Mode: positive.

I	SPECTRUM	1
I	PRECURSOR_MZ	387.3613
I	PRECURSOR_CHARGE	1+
95.0856 [17] C7H11+
107.0856 [10] C8H11+
109.1012 [14] C8H13+
121.1012 [11] C9H13+
123.1168 [9] C9H15+
135.1169 [9] C10H15+
149.1324 [11] C11H17+
161.1324 [9] C12H17+
175.1482 [9] C13H19+
275.2373 [9] C19H31O+ loss of C8H16
287.2734 [15] C21H35+ loss of C6H12O
349.2161 [11]
369.3511 [10] C27H45+ loss of H2O
387.3621 [100] C27H47O+ (precursor)
-> Ion formula C27H47O+; adduct and structure open. Class: Steroids and steroid derivatives. Estimated probability 1.00. Retention 1689 s.

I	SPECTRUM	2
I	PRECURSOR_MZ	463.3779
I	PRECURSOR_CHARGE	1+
137.0597 [4]
139.0752 [10] C8H11O2+
165.0546 [4]
177.0909 [28] C11H13O2+
179.0703 [5] C10H11O3+
193.0860 [4]
351.1950 [13]
403.3560 [6] C27H47O2+ loss of C2H4O2
407.2609 [7]
407.3056 [9]
417.3722 [6] C28H49O2+ loss of CH2O2
427.3561 [5] C29H47O2+ loss of 2 H2O
445.3669 [100] C29H49O3+ loss of H2O
463.3716 [30]
-> Ion C29H51O4+, likely [M+H]+ of C29H50O4; structure open. Estimated probability 0.85. Retention 1868 s.
Candidates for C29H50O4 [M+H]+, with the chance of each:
CC1=C(C)C(=O)C2(CCC(C)(O)CCCC(C)CCCC(C)CCCC(C)C)OC2(C)C1=O, p=0.12
Alpha-Tocospiro A, CC(=O)C1(O)C(C)=C(C)C(=O)C12CCC(C)(CCCC(C)CCCC(C)CCCC(C)C)O2, p=0.11
CC1=C(CCC(C)(O)CCCC(C)CCCC(C)CCCC(C)C)C(=O)C2(C)OC2(C)C1=O, p=0.11
CC(=O)C12OC(C)(CCCC(C)CCCC(C)CCCC(C)C)CCC1(O)C(=O)C(C)=C2C, p=0.05
CC1=C2CCC(C)(CCCC(C)CCCC(C)CCCC(C)C)OC23OC3(C)C(C)(O)C1=O, p=0.03
none of these, p=0.58

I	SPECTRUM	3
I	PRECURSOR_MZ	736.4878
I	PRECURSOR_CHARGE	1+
91.0542 [2]
93.0698 [3]
95.0854 [4]
107.0853 [2]
119.0854 [3]
121.1010 [4] C9H13+
131.0853 [3]
135.1167 [3]
184.0730 [100] C5H15NO4P+
185.0768 [4]
237.2204 [2]
311.2574 [22] C19H35O3+
328.2634 [2]
595.4710 [12] C39H63O4+ loss of C2H8NO4P
-> Ion formula C41H71NO8P+; adduct and structure open. Class: Glycerophospholipids. Estimated probability 1.00. Retention 1932 s.

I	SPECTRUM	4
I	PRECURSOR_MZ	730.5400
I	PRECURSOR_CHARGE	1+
95.0856 [3]
121.1012 [3]
135.1168 [3]
184.0733 [100] C5H15NO4P+
251.2369 [3]
265.2524 [3]
266.2842 [12] C18H36N+
589.5187 [39] C38H69O4+ loss of C2H8NO4P
-> Ion formula C40H77NO8P+; adduct and structure open. Class: Glycerophospholipids. Estimated probability 0.99. Retention 2529 s.

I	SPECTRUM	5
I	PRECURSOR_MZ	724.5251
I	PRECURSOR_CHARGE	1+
95.0855 [21] C7H11+
120.9660 [75]
121.1010 [20] C9H13+
164.0080 [100] C2H8NNaO4P+
184.0732 [43]
185.0769 [24]
186.0775 [23]
266.2839 [26] C18H36N+
279.2680 [49] C19H35O+
361.2730 [30]
364.2604 [24]
441.2372 [28] C21H39NaO6P+
583.5062 [23] C37H68NaO3+ loss of C2H8NO4P
681.4822 [45] C37H71NaO7P+ loss of C2H5N
-> Ion formula C39H76NNaO7P+; adduct and structure open. Class: Glycerophospholipids. Estimated probability 0.95. Retention 2908 s.

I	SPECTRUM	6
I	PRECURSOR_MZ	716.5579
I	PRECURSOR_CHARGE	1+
95.0855 [3]
97.1011 [3]
109.1011 [3]
121.1011 [3]
135.1168 [4] C10H15+
149.1323 [2]
184.0732 [63] C5H15NO4P+
265.2524 [3]
280.2993 [9] C19H38N+
325.2732 [20] C20H37O3+
339.2890 [100] C21H39O3+
353.3044 [10] C22H41O3+
378.2761 [19] C19H41NO4P+
392.2921 [4]
-> [M+H]+ of PC O-32:2, C40H78NO7P (rule-based lipid annotation). Retention 3057 s.

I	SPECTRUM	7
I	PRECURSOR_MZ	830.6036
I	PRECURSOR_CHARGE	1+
91.0542 [4] C7H7+
93.0699 [6] C7H9+
95.0856 [4]
105.0699 [4] C8H9+
107.0855 [3]
119.0855 [5] C9H11+
131.0853 [4] C10H11+
133.1011 [4]
145.1010 [3]
184.0732 [100] C5H15NO4P+
185.0769 [12]
348.3623 [11] C24H46N+
385.2735 [45] C25H37O3+
446.3391 [17]
-> Ion formula C49H85NO7P+; adduct and structure open. Class: Glycerophospholipids. Estimated probability 0.99. Retention 3126 s.

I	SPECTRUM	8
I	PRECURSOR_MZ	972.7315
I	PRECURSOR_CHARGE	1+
121.1011 [2]
252.2684 [19] C17H34N+
264.2685 [100] C18H34N+
282.2790 [9] C18H36NO+
366.3727 [2]
384.3835 [5] C24H50NO2+
618.6176 [4]
630.6178 [17] C42H80NO2+
632.6332 [7] C42H82NO2+
648.6286 [5] C42H82NO3+
-> Ion C54H102NO13+, likely [M+H]+ of C54H101NO13; structure open. Class: Sphingolipids. Estimated probability 0.99. Retention 3332 s.

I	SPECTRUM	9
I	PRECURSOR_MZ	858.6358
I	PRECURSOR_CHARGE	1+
91.0543 [19] C7H7+
93.0699 [18] C7H9+
95.0855 [13] C7H11+
105.0698 [15] C8H9+
107.0855 [11] C8H11+
117.0698 [10] C9H9+
119.0854 [16] C9H11+
131.0853 [15] C10H11+
133.1010 [11] C10H13+
145.1009 [8] C11H13+
184.0731 [100] C5H15NO4P+
376.3930 [40] C26H50N+
385.2733 [28] C25H37O3+
474.3701 [17] C26H53NO4P+
-> Ion formula C51H89NO7P+; adduct and structure open. Class: Glycerophospholipids. Estimated probability 0.98. Retention 3337 s.

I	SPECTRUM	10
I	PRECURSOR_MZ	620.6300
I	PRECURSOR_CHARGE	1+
95.0856 [3]
97.1012 [3]
250.2533 [2]
252.2690 [6] C17H34N+
253.2722 [6]
264.2685 [20] C18H34N+
265.2719 [23]
266.2845 [100] C18H36N+
282.2791 [4]
283.2825 [5]
284.2950 [17] C18H38NO+
354.3729 [36] C23H48NO+
602.6232 [42] C41H80NO+ loss of H2O
620.6313 [3] C41H82NO2+ (precursor)
-> Ion formula C41H82NO2+; adduct and structure open. Estimated probability 0.96. Retention 3566 s.

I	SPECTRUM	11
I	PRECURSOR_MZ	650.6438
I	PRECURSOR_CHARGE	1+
95.0856 [4] C7H11+
97.1012 [2] C7H13+
109.1011 [2] C8H13+
111.1169 [1] C8H15+
123.1167 [1] C9H15+
254.2842 [2] C17H36N+
264.2685 [3] C18H34N+
266.2843 [15] C18H36N+
282.2786 [1]
284.2949 [23] C18H38NO+
366.3736 [2] C24H48NO+
384.3836 [8] C24H50NO2+
632.6334 [13] C42H82NO2+ loss of H2O
650.6449 [100] C42H84NO3+ (precursor)
-> Ion formula C42H84NO3+; adduct and structure open. Class: Sphingolipids. Estimated probability 1.00. Retention 3633 s.

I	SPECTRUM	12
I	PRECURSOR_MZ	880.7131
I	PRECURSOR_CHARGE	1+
184.0746 [100] C12H10NO+
594.5068 [4]
697.7733 [2]
739.7341 [14] C51H95O2+ loss of CH4NO5P
820.6975 [13] C50H95NO5P+ loss of C2H4O2
821.7189 [13]
-> Lipid: PC O-44:4 (C52H98NO7P, [M+H]+). Retention 3643 s.

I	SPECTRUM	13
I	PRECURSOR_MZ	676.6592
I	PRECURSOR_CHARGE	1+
95.0856 [2]
264.2686 [7] C18H34N+
280.2999 [26] C19H38N+
292.2999 [100] C20H38N+
310.3105 [14] C20H40NO+
-> Ion formula C44H86NO3+; adduct and structure open. Class: Sphingolipids. Estimated probability 1.00. Retention 3713 s.

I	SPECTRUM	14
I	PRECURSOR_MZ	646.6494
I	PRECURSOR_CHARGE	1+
95.0856 [5] C7H11+
97.1012 [8] C7H13+
109.1011 [3]
111.1168 [4]
252.2683 [10] C17H34N+
264.2684 [89] C18H34N+
266.2842 [8] C18H36N+
278.2842 [77] C19H36N+
280.2996 [28] C19H38N+
282.2790 [14] C18H36NO+
292.2997 [100] C20H38N+
296.2947 [13] C19H38NO+
310.3103 [18] C20H40NO+
628.6385 [3]
-> Lipid: Cer 43:1;O2 (C43H85NO3, [M+H-H2O]+). Sum composition; the individual chains are not resolved. Retention 3721 s.

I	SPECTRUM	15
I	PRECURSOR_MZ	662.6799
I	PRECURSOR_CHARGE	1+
97.1012 [4] C7H13+
111.1166 [3]
268.2994 [19] C18H38N+
286.3094 [2]
296.3306 [100] C20H42N+
314.3412 [14] C20H44NO+
331.3346 [2]
349.3456 [2]
366.3715 [4] C24H48NO+
644.6700 [53] C44H86NO+ loss of H2O
662.6816 [7] C44H88NO2+ (precursor)
-> Ion formula C44H88NO2+; adduct and structure open. Estimated probability 0.98. Retention 3744 s.

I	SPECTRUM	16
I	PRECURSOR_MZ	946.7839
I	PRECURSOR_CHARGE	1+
311.2767 [5]
313.2210 [6]
339.3180 [6]
599.6255 [9]
601.5524 [100] C40H73O3+
603.5222 [7]
623.5626 [4] C39H75O5+
625.5652 [59]
627.5327 [6] C41H71O4+
647.5228 [19] C40H71O6+
649.5176 [15] C43H69O4+
673.5938 [10] C47H77O2+
911.7564 [5]
929.8054 [82]
-> Ion formula C61H104NO6+; adduct and structure open. Class: Glycerolipids. Estimated probability 0.95. Retention 3939 s.

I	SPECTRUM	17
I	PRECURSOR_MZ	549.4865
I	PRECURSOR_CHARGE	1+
93.0700 [14] C7H9+
95.0856 [100] C7H11+
97.1012 [40] C7H13+
107.0856 [14] C8H11+
109.1012 [62] C8H13+
111.1168 [19] C8H15+
121.1012 [39] C9H13+
123.1168 [31] C9H15+
135.1168 [36] C10H15+
137.1324 [13] C10H17+
149.1324 [15] C11H17+
211.2054 [6] C14H27O+
265.2526 [6] C18H33O+
549.4872 [14] C35H65O4+ (precursor)
-> Ion C35H65O4+, likely [M+H-H2O]+ of C35H66O5; structure open. Class: Glycerolipids. Estimated probability 0.92. Retention 4044 s.

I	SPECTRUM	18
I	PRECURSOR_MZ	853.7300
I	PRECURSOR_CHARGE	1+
95.0855 [2] C7H11+
109.1010 [2] C8H13+
121.1011 [2] C9H13+
184.0732 [3] C9H12O4+•
265.2521 [3] C18H33O+
549.4873 [21]
571.4689 [20]
575.5025 [8]
577.5186 [9]
597.4849 [9] C37H66NaO4+
599.5001 [10]
603.5341 [5]
625.5161 [5] C39H70NaO4+
853.7246 [100] C53H98NaO6+ (precursor)
-> Ion C53H98NaO6+, likely [M+Na]+ of C53H98O6; structure open. Class: Glycerolipids. Estimated probability 0.94. Retention 4052 s.

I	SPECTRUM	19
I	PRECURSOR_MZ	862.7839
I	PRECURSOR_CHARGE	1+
93.0699 [14] C7H9+
95.0855 [100] C7H11+
97.1011 [49] C7H13+
109.1011 [75] C8H13+
111.1167 [22] C8H15+
121.1011 [50] C9H13+
123.1167 [33] C9H15+
135.1167 [48] C10H15+
137.1322 [17] C10H17+
149.1322 [22] C11H17+
265.2523 [27] C18H33O+
563.5026 [76] C36H67O4+
589.5177 [16] C38H69O4+
603.5331 [17] C39H71O4+
-> Lipid: TG 51:2 (C54H100O6, [M+NH4]+). Only the total of carbons and double bonds is known. Retention 4077 s.

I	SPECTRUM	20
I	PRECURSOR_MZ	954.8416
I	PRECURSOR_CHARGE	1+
95.0855 [50] C7H11+
105.0699 [20] C8H9+
109.1010 [34] C8H13+
119.0853 [31] C9H11+
121.1012 [25] C9H13+
123.1164 [24] C9H15+
133.1009 [21] C10H13+
135.1165 [26] C10H15+
203.1790 [37] C15H23+
265.2521 [22] C18H33O+
315.2680 [40] C22H35O+
605.5492 [100] C39H73O4+
653.5480 [66] C43H73O4+
655.5652 [66] C43H75O4+
-> triacylglycerol; TG 58:5; C61H108O6; [M+NH4]+. Retention 4188 s.

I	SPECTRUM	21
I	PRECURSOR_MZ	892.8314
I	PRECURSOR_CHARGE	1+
551.5505 [8]
563.5420 [4]
565.5514 [18]
577.5742 [19]
579.5803 [42]
591.5707 [100] C39H75O3+
592.4949 [2]
593.5791 [46]
605.5875 [62] C40H77O3+
607.5994 [4]
619.6027 [62] C41H79O3+
633.6068 [4]
875.8577 [15]
-> Ion formula probably C56H110NO6+. Retention 4262 s.

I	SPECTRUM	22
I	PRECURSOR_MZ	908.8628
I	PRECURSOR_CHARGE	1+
283.0472 [5]
579.6596 [44]
607.6373 [100] C41H83O2+
635.6911 [24]
648.7042 [5] C44H90NO+
649.5829 [16]
-> Ion formula C57H114NO6+; adduct and structure open. Class: Glycerolipids. Estimated probability 0.98. Retention 4502 s.

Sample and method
Sample origin: Homo sapiens
Mass spectrometer: LTQ Orbitrap Velos
Preparation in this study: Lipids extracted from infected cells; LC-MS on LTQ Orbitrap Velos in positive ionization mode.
Sample: method: lipidomics, positive ionization, LTQ Orbitrap Velos; dose: MOI 5; treatment: mock infection; time: 72 h post-infection; material: cells; strain: 2B4
Title: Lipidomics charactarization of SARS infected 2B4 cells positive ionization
Keywords: proteomics
